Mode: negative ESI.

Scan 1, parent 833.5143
255.2301 (100, C16H31O2-), 281.2446 (59), 241.0095 (46, C6H10O8P-), 152.9935 (43), 279.2280 (42), 283.2612 (28, C18H35O2-), 256.2330 (18), 282.2484 (15), 222.9978 (12), 280.2349 (11), 259.0221 (9, C13H7O6-), 253.2147 (9, C16H29O2-), 281.2011 (6), 168.0411 (6), 315.0373 (6), 242.0140 (5), 134.9851 (5, C3H4O4P-), 303.2332 (4), 284.2675 (4), 256.1898 (3)
-> Fragments are those of a phosphatidylinositol. Mass fits PI 16:1_18:1, C43H79O13P, as [M-H]-. Chain lengths come from the fragments; sn-positions and double-bond positions are open. Eluted at 668 s. Energy setting: 64.

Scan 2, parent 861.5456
283.2609 (100, C18H35O2-), 279.2287 (55), 241.0087 (51, C6H10O8P-), 281.2445 (47), 152.9920 (34), 284.2639 (19), 222.9999 (15, C6H8O7P-), 168.0433 (14), 282.2489 (12), 280.2279 (7), 259.0161 (7), 285.2683 (6), 240.9738 (5, C5H6O9P-), 168.0162 (4), 255.2245 (3), 222.9805 (3)
-> phosphatidylinositol; PI 36:2; C45H83O13P; [M-H]-. Only the total of carbons and double bonds is known. Eluted at 688 s. Energy setting: 66.

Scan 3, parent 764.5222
168.0405 (100, C8H8O4-•), 255.2295 (53, C16H31O2-), 283.2603 (48, C18H35O2-), 303.2294 (37, C20H31O2-), 140.0108 (18, C2H7NO4P-), 279.2283 (15), 253.2151 (14, C16H29O2-), 196.0352 (10), 304.2323 (8), 281.2450 (8, C18H33O2-), 169.0424 (5), 259.2401 (5, C19H31-), 224.0619 (5), 256.2289 (5), 305.2471 (5, C20H33O2-), 152.9943 (5, C3H6O5P-), 715.5773 (5), 280.2327 (5), 284.2637 (5), 227.1957 (5), 231.2069 (3), 121.9987 (3)
-> [M-H]- of PE 38:5, C43H76NO8P (rule-based lipid annotation). Eluted at 664 s. Energy setting: 58.7.

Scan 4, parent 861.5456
283.2616 (100, C18H35O2-), 279.2297 (97, C18H31O2-), 241.0085 (67, C6H10O8P-), 152.9935 (43), 281.2452 (39, C18H33O2-), 280.2330 (22), 284.2640 (21), 222.9962 (12), 282.2461 (10), 259.0206 (6, C6H12O9P-), 152.9746 (6), 242.0145 (5), 309.2787 (5, C20H37O2-), 153.9942 (5), 307.2608 (4), 161.0452 (3), 315.0533 (3)
-> phosphatidylinositol; PI 36:2; C45H83O13P; [M-H]-. Eluted at 667 s. Energy setting: 66.

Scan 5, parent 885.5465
283.2615 (100, C18H35O2-), 241.0096 (52, C6H10O8P-), 152.9928 (29), 303.2294 (26, C20H31O2-), 284.2627 (24), 222.9986 (10, C6H8O7P-), 304.2349 (10), 259.0189 (6, C6H12O9P-), 240.9792 (5), 153.9910 (4), 303.1901 (4), 297.0353 (3), 285.2688 (3), 177.1620 (3), 305.2439 (3), 259.2421 (3)
-> phosphatidylinositol; PI 18:0_20:4; C47H83O13P; [M-H]-. Eluted at 662 s. Energy setting: 68.

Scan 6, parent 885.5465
283.2601 (100), 241.0099 (85, C6H10O8P-), 152.9925 (42), 284.2647 (38), 303.2298 (37, C20H31O2-), 305.2378 (20), 222.9998 (18, C6H8O7P-), 304.2351 (15), 259.0200 (9, C6H12O9P-), 303.1974 (8), 123.0673 (6), 259.2396 (6, C19H31-), 346.9879 (5), 168.9819 (5), 600.9683 (5), 284.2158 (5), 315.0508 (4), 546.9763 (4), 464.9577 (4), 219.1218 (4, C10H19O5-), 279.2372 (4), 231.1993 (4), 238.9813 (4), 305.9379 (4), 595.0503 (4), 426.9808 (4), 402.8968 (4), 531.3882 (4)
-> Head-group and chain ions give phosphatidylinositol: PI 18:0_20:4, C47H83O13P, [M-H]-. Double-bond positions are not determined. Eluted at 699 s. Energy setting: 68.

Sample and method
Organism or sample type: Homo sapiens
Instrument: Agilent 6550 QTOF
Preparation in this study: Chloroform-methanol (2:1) extraction split into aqueous and organic fractions, reconstituted in methanol-water with reserpine internal standard; HILIC and RPLC on Agilent 6550 Q-TOF, positive and negative ionization.
Material: follicular fluid
Method: RPLC negative mode
This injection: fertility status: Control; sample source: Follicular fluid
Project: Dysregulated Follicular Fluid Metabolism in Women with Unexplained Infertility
